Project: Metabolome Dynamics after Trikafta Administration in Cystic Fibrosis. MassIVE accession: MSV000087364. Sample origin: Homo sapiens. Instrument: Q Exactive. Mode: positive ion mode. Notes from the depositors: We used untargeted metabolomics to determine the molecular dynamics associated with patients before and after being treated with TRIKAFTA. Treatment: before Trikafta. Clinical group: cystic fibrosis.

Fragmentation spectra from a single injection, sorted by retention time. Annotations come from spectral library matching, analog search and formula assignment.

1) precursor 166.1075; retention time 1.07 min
ABUNDANT, > 33 %: 75.044 [C3H7O2+ loss of C3H9NO2]
LESS ABUNDANT, 8–33 %: 57.034 [C3H5O+ loss of C3H11NO3] 120.081 131.070 [C6H11O3+ loss of H2O + NH3] 142.967
LOW ABUNDANCE, ≤ 8 %: 83.930 149.081 [C6H13O4+ loss of NH3]
ID: Composition C6H16NO4+; not identified further. (p = 0.99)

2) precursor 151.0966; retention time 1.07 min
ABUNDANT, > 33 %: 57.034 [C3H5O+ loss of C3H10O3] 75.044 [C3H7O2+ loss of C3H8O2]
LESS ABUNDANT, 8–33 %: 59.049 [C3H7O+ loss of C3H8O3]
LOW ABUNDANCE, ≤ 8 %: 73.028 [C3H5O2+ loss of C3H10O2]
ID: Likely formula C6H14O4 ([M+H]+, ion C6H15O4+). (p = 0.97)

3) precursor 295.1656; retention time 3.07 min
ABUNDANT, > 33 %: 84.044 [C4H6NO+] 86.096 [C5H12N+] 120.081 [C8H10N+ loss of C7H13NO4]
LESS ABUNDANT, 8–33 %: 69.070 [C5H9+] 166.086 [C9H12NO2+ loss of C6H11NO2] 231.113 [C13H15N2O2+ loss of C2H8O2] 277.119 295.166 [precursor]
LOW ABUNDANCE, ≤ 8 %: 78.989 102.055 [C4H8NO2+ loss of C11H15NO2] 136.076 [C8H10NO+ loss of C7H13NO3] 227.003 232.183 263.733
ID: Likely formula C15H22N2O4 ([M+H]+, ion C15H23N2O4+). Likely class: Carboxylic acids and derivatives. (p = 0.96)

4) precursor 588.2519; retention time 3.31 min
ABUNDANT, > 33 %: 70.065 [C4H8N+] 344.181 [C15H26N3O6+]
LESS ABUNDANT, 8–33 %: 199.108 [C9H15N2O3+] 227.103 [C10H15N2O4+]
LOW ABUNDANCE, ≤ 8 %: 84.044 [C4H6NO+] 90.019 [C2H4NO3+] 102.055 [C4H8NO2+] 119.861 181.061 [C8H9N2O3+] 298.815 302.007 573.573
ID: Likely formula C24H37N5O12 ([M+H]+, ion C24H38N5O12+). Likely class: Polypeptides. (p = 0.96).
Chance of each structure for C24H37N5O12 [M+H]+: 17% CC(C)C(NC(=O)C(CCC(=O)O)NC(=O)C1CCCN1C(=O)C(CC(=O)O)NC(=O)C(N)CCC(=O)O)C(=O)O (in silico); 83% none of these

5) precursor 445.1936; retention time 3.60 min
ABUNDANT, > 33 %: 60.045 [C2H6NO+] 86.096 [C5H12N+] 381.177 [C17H25N4O6+ loss of CH2O2 + H2O]
LESS ABUNDANT, 8–33 %: 70.065 [C4H8N+] 84.044 [C4H6NO+] 132.102 [C6H14NO2+] 173.129 [C8H17N2O2+] 181.061 [C8H9N2O3+] 219.134 [C9H19N2O4+] 314.098 [C12H16N3O7+ loss of C6H13NO2] 399.185
LOW ABUNDANCE, ≤ 8 %: 60.042 72.081 [C4H10N+] 155.117 [C8H15N2O+] 358.723 427.180
ID: Likely formula C18H28N4O9 ([M+H]+, ion C18H29N4O9+). Likely class: Polypeptides. (p = 0.90).
Chance of each structure for C18H28N4O9 [M+H]+: 16% CCC(C)C(NC(=O)C(CO)NC(=O)C(CC(=O)O)NC(=O)C1CCC(=O)N1)C(=O)O (in silico); 84% none of these

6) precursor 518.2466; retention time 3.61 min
ABUNDANT, > 33 %: 72.081 [C4H10N+]
LESS ABUNDANT, 8–33 %: 84.044 [C4H6NO+] 118.086 [C5H12NO2+] 183.113 [C9H15N2O2+] 229.118 [C10H17N2O4+] 247.130 [C10H19N2O5+] 272.124 [C11H18N3O5+]
LOW ABUNDANCE, ≤ 8 %: 55.054 [C4H7+] 70.065 [C4H8N+] 92.007 99.956 140.823 173.056 [C6H9N2O4+] 226.120 401.167 [C16H25N4O8+ loss of C5H11NO2] 436.961
ID: Likely formula C21H35N5O10 ([M+H]+, ion C21H36N5O10+). (p = 0.96).
Chance of each structure for C21H35N5O10 [M+H]+: 15% CC(C)C(NC(=O)C(CCC(=O)O)NC(=O)C(NC(=O)CNC(=O)C(N)CC(=O)O)C(C)C)C(=O)O (in silico); 85% none of these

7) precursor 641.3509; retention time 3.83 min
ABUNDANT, > 33 %: 70.065 [C4H8N+]
LESS ABUNDANT, 8–33 %: 72.081 [C4H10N+] 74.060 [C3H8NO+] 169.133 [C9H17N2O+] 171.113 [C8H15N2O2+] 199.107 [C9H15N2O3+] 443.247 508.311 641.347 [precursor]
LOW ABUNDANCE, ≤ 8 %: 84.044 [C4H6NO+] 96.877 136.952 310.157 448.290 [C22H42NO8+ loss of C7H7N5O2] 472.557 518.604 540.049
ID: Likely formula C29H48N6O10 ([M+H]+, ion C29H49N6O10+). Likely class: Polypeptides. (p = 0.96).
Chance of each structure for C29H48N6O10 [M+H]+: 16% CC(C)CC(NC(=O)C(NC(=O)C1CCCN1C(=O)C1CCCN1C(=O)C(N)C(C)O)C(C)C)C(=O)NC(CC(=O)O)C(=O)O (in silico); 84% none of these

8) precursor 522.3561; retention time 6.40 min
ABUNDANT, > 33 %: 86.096 [C5H12N+] 184.073 [C5H15NO4P+]
LESS ABUNDANT, 8–33 %: 125.000 [C2H6O4P+]
LOW ABUNDANCE, ≤ 8 %: 60.081 [C3H10N+] 522.355 [precursor]
ID: Composition C26H53NO7P+; not identified further. Likely class: Glycerophospholipids. (p = 1.00)

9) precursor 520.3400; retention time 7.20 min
ABUNDANT, > 33 %: 184.073 [C5H15NO4P+]
LESS ABUNDANT, 8–33 %: 86.096 [C5H12N+] 125.000 [C2H6O4P+]
LOW ABUNDANCE, ≤ 8 %: 60.081 520.337 [precursor]
ID: LPC 18:2, C26H50NO7P, [M+H]+ (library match). Class: lysophosphatidylcholine.

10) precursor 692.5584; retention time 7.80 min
ABUNDANT, > 33 %: 86.096 [C5H12N+] 184.073 [C5H15NO4P+]
LESS ABUNDANT, 8–33 %: 125.000 [C2H6O4P+]
LOW ABUNDANCE, ≤ 8 %: 60.081 [C3H10N+] 143.163 376.891 381.468
ID: [M+H]+ of PC O-30:0, C38H78NO7P (rule-based lipid annotation).

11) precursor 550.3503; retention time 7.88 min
ABUNDANT, > 33 %: 184.073 [C5H15NO4P+]
LESS ABUNDANT, 8–33 %: 86.096 [C5H12N+] 125.000 [C2H6O4P+]
LOW ABUNDANCE, ≤ 8 %: 60.081 [C3H10N+] 550.350 [precursor]
ID: Composition C27H53NO8P+; not identified further. (p = 1.00)

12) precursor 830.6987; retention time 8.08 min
ABUNDANT, > 33 %: 184.073 [C5H15NO4P+]
LESS ABUNDANT, 8–33 %: 86.096 [C5H12N+] 125.000 [C2H6O4P+]
LOW ABUNDANCE, ≤ 8 %: 60.081 [C3H10N+] 71.073 82.998 172.219 254.776 518.065 671.033 682.237
ID: ether phosphatidylcholine; PC O-40:1; C48H96NO7P; [M+H]+. Sum composition; the individual chains are not resolved.

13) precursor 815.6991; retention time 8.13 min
ABUNDANT, > 33 %: 184.073 [C5H15NO4P+]
LESS ABUNDANT, 8–33 %: 60.081 [C3H10N+] 86.096 [C5H12N+] 125.000 [C2H6O4P+]
LOW ABUNDANCE, ≤ 8 %: 71.073 116.099 267.261 278.112 411.856 531.647 776.822
ID: Level 3: SM 42:1;O2 | C47H95N2O6P | [M+H]+.

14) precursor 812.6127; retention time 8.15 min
ABUNDANT, > 33 %: 184.073 [C5H15NO4P+]
LESS ABUNDANT, 8–33 %: 86.096 [C5H12N+] 125.000 [C2H6O4P+]
LOW ABUNDANCE, ≤ 8 %: 60.081 [C3H10N+] 71.073 812.615 [precursor]
ID: [M+H]+ of PC 38:3, C46H86NO8P. (p = 0.97)
